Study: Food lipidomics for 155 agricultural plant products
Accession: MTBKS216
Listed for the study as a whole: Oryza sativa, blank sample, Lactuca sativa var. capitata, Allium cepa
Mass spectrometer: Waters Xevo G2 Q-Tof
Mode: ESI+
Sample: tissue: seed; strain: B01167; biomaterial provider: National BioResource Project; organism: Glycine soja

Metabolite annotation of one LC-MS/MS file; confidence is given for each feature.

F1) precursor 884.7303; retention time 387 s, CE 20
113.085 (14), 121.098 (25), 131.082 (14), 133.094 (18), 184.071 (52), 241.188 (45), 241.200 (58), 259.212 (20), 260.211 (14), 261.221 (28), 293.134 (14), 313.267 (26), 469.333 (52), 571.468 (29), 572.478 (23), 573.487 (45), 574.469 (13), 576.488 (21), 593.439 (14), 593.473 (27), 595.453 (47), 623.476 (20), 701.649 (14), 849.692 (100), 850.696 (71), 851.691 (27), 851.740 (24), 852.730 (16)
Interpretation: Unassigned.

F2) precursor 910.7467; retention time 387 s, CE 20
109.105 (4), 133.096 (4), 133.103 (5, C10H13+), 135.120 (4), 147.118 (5, C11H15+), 159.116 (5, C12H15+), 171.119 (4), 173.134 (5, C13H17+), 241.195 (7, C18H25+), 259.207 (24, C18H27O+), 260.209 (4), 261.219 (7), 315.234 (8, C21H31O2+), 317.247 (4), 337.267 (5), 593.454 (4, C39H61O4+), 594.463 (5), 595.471 (30, C39H63O4+), 596.465 (10), 596.490 (7, C35H66NO6+), 597.486 (20, C39H65O4+), 598.488 (8), 599.502 (30, C39H67O4+), 600.505 (8), 875.710 (100, C57H95O6+ (loss of H2O + NH3)), 876.718 (66, C56H94NO6+ (loss of CH6O)), 877.716 (35), 878.731 (5, C56H96NO6+ (loss of CH4O))
Interpretation: The ion is C57H100NO7+. Confidence 0.98.

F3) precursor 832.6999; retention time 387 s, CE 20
135.118 (8, C10H15+), 147.103 (4), 147.114 (4), 149.137 (4), 161.133 (5, C12H17+), 175.150 (3, C13H19+), 189.164 (3, C14H21+), 203.173 (4), 239.238 (3, C16H31O+), 243.210 (4), 257.224 (6), 383.280 (5, C22H39O5+), 397.384 (100, C29H49+), 398.373 (13), 398.387 (33), 401.289 (7), 401.304 (7)
Interpretation: [M+NH4]+, C51H90O7, CCCCCCCCCCCCCCCC(=O)OCC1OC(OC2CCC3(C)C(=CCC4C3CCC3(C)C(C(C)CCC(CC)C(C)C)CCC43)C2)C(O)C(O)C1O, Sitoindoside I [level 2] The spectrum does not place double bonds or branches.

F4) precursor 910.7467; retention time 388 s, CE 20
109.103 (5, C8H13+), 121.100 (4), 123.117 (4, C9H15+), 133.103 (5), 135.118 (5, C10H15+), 147.116 (6, C11H15+), 149.133 (5, C11H17+), 159.117 (5, C12H15+), 175.149 (4), 241.193 (8), 257.190 (5, C18H25O+), 259.205 (29, C18H27O+), 261.221 (9, C18H29O+), 263.236 (4), 315.233 (6, C21H31O2+), 337.273 (8, C21H37O3+), 519.418 (4, C36H55O2+), 593.458 (5, C39H61O4+), 595.471 (34, C39H63O4+), 596.475 (14), 597.488 (26, C39H65O4+), 598.491 (8), 599.503 (29, C39H67O4+), 600.513 (9), 875.711 (100, C57H95O6+ (loss of H2O + NH3)), 876.714 (62, C56H94NO6+ (loss of CH6O)), 877.723 (43), 878.729 (8, C56H96NO6+ (loss of CH4O))
Interpretation: The ion is C57H100NO7+. Confidence 0.99.

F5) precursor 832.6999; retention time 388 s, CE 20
125.128 (4), 135.115 (13), 147.115 (8), 149.136 (4), 161.137 (6), 203.180 (3, C15H23+), 215.181 (4, C16H23+), 289.274 (6), 383.289 (3), 397.382 (100, C29H49+), 398.385 (31), 399.382 (5), 401.290 (8, C22H41O6+)
Interpretation: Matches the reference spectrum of Sitoindoside I. Formula C51H90O7, ion [M+NH4]+, structure C1CC2C3CC=C4CC(OC5OC(COC(=O)CCCCCCCCCCCCCCC)C(O)C(O)C5O)CCC4(C)C3CCC2(C)C1C(C)CCC(CC)C(C)C. Branching and double-bond position are not determined by this spectrum.

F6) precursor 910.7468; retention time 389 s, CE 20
109.101 (6, C8H13+), 121.101 (6, C9H13+), 149.128 (5), 159.119 (6, C12H15+), 163.150 (6, C12H19+), 175.150 (6, C13H19+), 241.196 (6, C18H25+), 257.188 (8), 259.206 (23, C18H27O+), 260.212 (5), 261.218 (8), 315.227 (10), 337.275 (12, C21H37O3+), 595.445 (8), 595.474 (28, C39H63O4+), 596.470 (11, C38H62NO4+), 597.474 (26, C35H65O7+), 597.497 (30), 598.493 (15), 599.503 (38, C39H67O4+), 600.508 (12), 601.523 (5, C39H69O4+), 614.479 (6, C38H64NO5+), 875.711 (100, C57H95O6+ (loss of H2O + NH3)), 876.714 (57, C56H94NO6+ (loss of CH6O)), 877.722 (66), 877.761 (16), 878.732 (20, C56H96NO6+ (loss of CH4O))
Interpretation: The ion is C57H100NO7+. Confidence 0.99.

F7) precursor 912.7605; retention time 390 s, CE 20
123.116 (4, C9H15+), 135.115 (8), 149.128 (4), 149.136 (6), 161.120 (11), 187.143 (4), 259.205 (9, C18H27O+), 261.226 (14), 337.179 (7, C22H25O3+), 337.272 (7), 523.456 (5, C36H59O2+), 595.479 (5, C39H63O4+), 596.469 (6, C38H62NO4+), 597.463 (22), 597.487 (49, C39H65O4+), 598.492 (31), 599.504 (38, C39H67O4+), 600.513 (19), 601.523 (5, C39H69O4+), 859.705 (5), 860.738 (4), 875.712 (4), 876.711 (29), 877.727 (100, C57H97O6+ (loss of H2O + NH3)), 878.728 (59, C56H96NO6+ (loss of CH6O)), 879.737 (19), 880.735 (5), 896.670 (5)
Interpretation: The ion is C57H102NO7+. Likely class: Glycerolipids. Confidence 0.99.

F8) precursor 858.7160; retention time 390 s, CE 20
109.099 (4), 147.114 (6), 149.129 (6), 161.131 (4), 167.183 (6), 175.148 (5, C13H19+), 191.229 (4), 243.216 (4), 391.287 (4), 397.383 (100, C29H49+), 398.375 (16), 398.395 (26), 399.394 (4), 545.458 (3)
Interpretation: Sitoindoside II, CCCCCCCCC=CCCCCCCCC(=O)OCC1OC(OC2CCC3(C)C(=CCC4C3CCC3(C)C(C(C)CCC(CC)C(C)C)CCC43)C2)C(O)C(O)C1O or a close isomer (C53H92O7, [M+NH4]+). Confidence 0.94.
Chance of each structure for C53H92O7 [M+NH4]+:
  0.39 Sitoindoside II, CCCCCCCCC=CCCCCCCCC(=O)OCC1OC(OC2CCC3(C)C(=CCC4C3CCC3(C)C(C(C)CCC(CC)C(C)C)CCC43)C2)C(O)C(O)C1O
  0.61 something else

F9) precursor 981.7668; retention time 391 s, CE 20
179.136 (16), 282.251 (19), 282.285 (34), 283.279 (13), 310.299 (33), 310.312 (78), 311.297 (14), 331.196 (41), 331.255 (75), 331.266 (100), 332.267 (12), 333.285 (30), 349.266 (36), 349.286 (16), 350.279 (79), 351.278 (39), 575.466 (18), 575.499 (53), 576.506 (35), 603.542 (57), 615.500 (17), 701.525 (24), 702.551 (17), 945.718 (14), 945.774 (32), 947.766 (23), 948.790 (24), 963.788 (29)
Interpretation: Unknown.

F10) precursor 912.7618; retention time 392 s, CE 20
121.104 (6), 131.089 (4), 161.135 (5), 215.126 (4), 261.219 (14), 263.236 (6), 274.246 (4), 337.271 (6), 475.394 (9, C34H51O+), 503.398 (6, C28H55O7+), 595.472 (6, C39H63O4+), 597.487 (82, C39H65O4+), 598.485 (34, C38H64NO4+), 599.503 (59, C39H67O4+), 600.484 (5, C34H66NO7+), 600.521 (14, C35H70NO6+), 601.514 (9), 615.501 (6, C39H67O5+), 793.622 (7), 859.701 (5), 860.695 (4), 860.733 (5, C53H98NO7+ (loss of C4H4)), 876.729 (11), 877.725 (100, C57H97O6+ (loss of H2O + NH3)), 878.727 (81, C56H96NO6+ (loss of CH6O)), 878.799 (6), 879.692 (7), 879.729 (16)
Interpretation: The ion is C57H102NO7+. Confidence 0.99.

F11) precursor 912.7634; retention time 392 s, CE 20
121.099 (5), 123.115 (7), 135.116 (6), 149.133 (4, C11H17+), 201.171 (4), 243.211 (6, C18H27+), 261.225 (11), 262.227 (4), 279.237 (8), 317.247 (4, C21H33O2+), 319.256 (5), 333.225 (11, C24H29O+), 337.253 (4, C24H33O+), 337.277 (5, C21H37O3+), 516.395 (5, C28H54NO7+), 523.447 (6), 595.470 (9, C39H63O4+), 597.489 (86, C39H65O4+), 598.486 (35, C38H64NO4+), 598.521 (6, C39H68NO3+), 599.493 (38, C35H67O7+), 599.523 (13, C36H71O6+), 600.511 (20), 601.516 (8), 626.507 (7, C36H68NO7+), 877.727 (100, C57H97O6+ (loss of H2O + NH3)), 878.730 (72, C56H96NO6+ (loss of CH6O)), 879.739 (14)
Interpretation: The ion is C57H102NO7+. Likely class: Glycerolipids. Confidence 0.99.

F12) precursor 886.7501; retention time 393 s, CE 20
109.103 (11, C8H13+), 131.081 (6), 173.132 (11, C13H17+), 243.215 (6), 244.207 (5, C17H26N+), 259.208 (7, C18H27O+), 261.219 (13), 317.248 (7, C21H33O2+), 337.272 (5), 571.460 (9, C33H63O7+), 572.465 (7), 573.463 (13), 573.492 (48, C37H65O4+), 574.483 (11, C36H64NO4+), 575.500 (15), 595.445 (6), 595.480 (32), 596.477 (17), 597.487 (32, C39H65O4+), 598.494 (9), 599.502 (5, C39H67O4+), 625.461 (5), 851.711 (100, C55H95O6+ (loss of H2O + NH3)), 852.662 (7), 852.725 (52), 853.708 (8), 853.746 (23), 886.737 (6)
Interpretation: The ion is C55H100NO7+. Confidence 0.98.

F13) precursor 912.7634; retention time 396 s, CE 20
109.103 (5), 119.085 (4), 123.118 (4), 135.117 (6, C10H15+), 147.117 (4, C11H15+), 149.131 (5), 161.133 (4), 173.129 (4), 243.211 (5, C18H27+), 259.207 (4, C18H27O+), 261.212 (5), 261.225 (14), 337.276 (6, C21H37O3+), 521.425 (4), 595.473 (6, C39H63O4+), 596.473 (6, C38H62NO4+), 597.486 (46, C39H65O4+), 597.518 (8), 598.490 (31, C38H64NO4+), 599.498 (40), 600.496 (12, C38H66NO4+), 613.468 (9), 614.486 (5), 615.484 (7), 616.507 (3), 877.727 (100, C57H97O6+ (loss of H2O + NH3)), 878.730 (71, C56H96NO6+ (loss of CH6O)), 879.730 (23)
Interpretation: The ion is C57H102NO7+. Confidence 0.99.

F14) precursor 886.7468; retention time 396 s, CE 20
133.099 (7), 135.111 (5), 135.123 (4), 161.136 (4), 163.152 (5), 173.117 (10, C9H17O3+), 173.134 (4, C13H17+), 243.208 (5), 259.201 (14), 261.223 (12, C18H29O+), 291.234 (6, C19H31O2+), 313.277 (11, C19H37O3+), 317.254 (4), 337.271 (9), 571.463 (14), 573.485 (30), 574.486 (8), 575.500 (13), 576.497 (9), 595.466 (52), 596.473 (22), 597.459 (4), 597.491 (10, C39H65O4+), 598.466 (4), 851.711 (100, C55H95O6+ (loss of H2O + NH3)), 852.715 (76, C54H94NO6+ (loss of CH6O)), 853.679 (4), 853.724 (16)
Interpretation: The ion is C55H100NO7+. Confidence 0.98.

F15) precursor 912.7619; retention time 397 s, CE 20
109.101 (3), 121.101 (3), 123.116 (3), 135.117 (6, C10H15+), 149.134 (4), 205.153 (4), 259.208 (4), 261.223 (9, C18H29O+), 263.237 (3), 317.247 (5, C21H33O2+), 337.264 (5), 337.283 (3), 523.447 (3), 541.458 (3), 595.475 (5, C39H63O4+), 596.473 (4), 597.486 (55, C39H65O4+), 598.488 (24), 599.497 (30), 600.502 (15, C38H66NO4+), 601.507 (4), 613.472 (5), 614.486 (5, C38H64NO5+), 615.486 (4), 859.717 (4), 877.725 (100, C57H97O6+ (loss of H2O + NH3)), 878.726 (72, C56H96NO6+ (loss of CH6O)), 879.730 (24)
Interpretation: The ion is C57H102NO7+. Confidence 0.99.

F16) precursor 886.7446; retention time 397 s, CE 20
119.091 (4), 135.117 (6, C10H15+), 159.116 (8), 171.119 (4), 231.203 (8), 243.216 (5), 259.207 (19, C18H27O+), 260.209 (5), 261.213 (7), 261.225 (15, C18H29O+), 313.265 (6), 317.247 (4, C21H33O2+), 451.351 (5), 521.421 (4, C32H57O5+), 571.448 (12), 571.480 (12, C37H63O4+), 572.488 (6, C33H66NO6+), 573.489 (27, C37H65O4+), 574.495 (8), 575.501 (15, C37H67O4+), 595.475 (43), 596.476 (17), 597.483 (14), 833.695 (6), 851.710 (100, C55H95O6+ (loss of H2O + NH3)), 852.628 (4), 852.717 (62, C54H94NO6+ (loss of CH6O)), 853.718 (16)
Interpretation: The ion is C55H100NO7+. Confidence 0.98.

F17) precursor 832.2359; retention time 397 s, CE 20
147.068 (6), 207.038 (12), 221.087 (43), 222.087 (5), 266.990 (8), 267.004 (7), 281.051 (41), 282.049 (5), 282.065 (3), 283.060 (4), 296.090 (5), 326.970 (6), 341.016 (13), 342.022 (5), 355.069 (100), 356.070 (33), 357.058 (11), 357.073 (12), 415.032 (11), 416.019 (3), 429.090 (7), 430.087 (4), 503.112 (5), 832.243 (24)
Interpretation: No annotation.

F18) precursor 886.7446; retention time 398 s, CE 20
109.103 (5), 121.103 (5, C9H13+), 133.102 (4, C10H13+), 145.102 (6, C11H13+), 201.163 (4), 241.195 (7, C18H25+), 243.213 (5, C18H27+), 259.207 (22, C18H27O+), 259.226 (5, C15H31O3+), 260.212 (8), 261.214 (16), 261.226 (9), 315.234 (4), 571.467 (15), 572.468 (8, C36H62NO4+), 573.487 (29, C37H65O4+), 574.496 (4), 575.502 (18, C37H67O4+), 576.513 (5), 595.471 (39), 596.459 (5, C34H62NO7+), 596.482 (10), 597.485 (6), 833.694 (4), 851.711 (100, C55H95O6+ (loss of H2O + NH3)), 852.717 (66, C54H94NO6+ (loss of CH6O)), 853.712 (14), 854.691 (5)
Interpretation: The ion is C55H100NO7+. Confidence 0.93.

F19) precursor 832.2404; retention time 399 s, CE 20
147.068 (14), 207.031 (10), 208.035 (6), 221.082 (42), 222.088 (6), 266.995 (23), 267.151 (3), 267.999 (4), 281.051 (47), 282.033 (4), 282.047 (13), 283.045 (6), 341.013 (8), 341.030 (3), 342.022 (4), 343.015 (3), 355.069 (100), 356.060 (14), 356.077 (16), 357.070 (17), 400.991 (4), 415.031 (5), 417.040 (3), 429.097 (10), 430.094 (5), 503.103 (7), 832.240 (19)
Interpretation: No annotation.

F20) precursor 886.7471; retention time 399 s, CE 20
119.074 (5), 121.103 (8), 133.107 (5), 145.103 (5, C11H13+), 161.134 (6, C12H17+), 241.195 (10, C18H25+), 259.195 (8), 259.207 (36, C18H27O+), 261.224 (9, C18H29O+), 313.267 (5), 315.234 (11, C21H31O2+), 317.253 (6), 533.921 (5), 571.466 (9), 571.494 (6, C34H67O6+), 572.459 (6, C32H62NO7+), 572.492 (5, C33H66NO6+), 573.481 (28), 575.504 (44, C37H67O4+), 576.514 (13), 595.400 (10), 595.452 (18), 595.480 (37), 596.475 (18), 851.644 (7), 851.712 (100, C55H95O6+ (loss of H2O + NH3)), 852.716 (75, C54H94NO6+ (loss of CH6O)), 853.720 (15)
Interpretation: The ion is C55H100NO7+. Confidence 0.93.

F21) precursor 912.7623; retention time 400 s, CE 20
109.103 (4), 121.100 (4, C9H13+), 135.118 (4, C10H15+), 147.119 (3), 149.132 (3), 163.149 (4), 243.211 (6, C18H27+), 261.221 (12, C18H29O+), 263.236 (5), 317.249 (4), 337.275 (7, C21H37O3+), 523.460 (5), 595.474 (5, C39H63O4+), 596.462 (4), 597.490 (36, C39H65O4+), 598.478 (11), 598.502 (9), 599.502 (23, C39H67O4+), 600.510 (9), 601.530 (4), 613.481 (4), 615.480 (3), 859.719 (5, C57H95O5+ (loss of 2 H2O + NH3)), 877.728 (100, C57H97O6+ (loss of H2O + NH3)), 878.731 (76, C56H96NO6+ (loss of CH6O)), 879.710 (7), 879.743 (17)
Interpretation: The ion is C57H102NO7+. Confidence 0.99.

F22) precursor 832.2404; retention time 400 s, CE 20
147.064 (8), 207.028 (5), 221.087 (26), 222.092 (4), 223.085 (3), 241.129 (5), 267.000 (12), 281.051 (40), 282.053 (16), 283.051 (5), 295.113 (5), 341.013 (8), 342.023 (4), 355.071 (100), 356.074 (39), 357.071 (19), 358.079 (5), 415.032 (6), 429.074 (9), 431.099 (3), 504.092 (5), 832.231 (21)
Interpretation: Unknown.
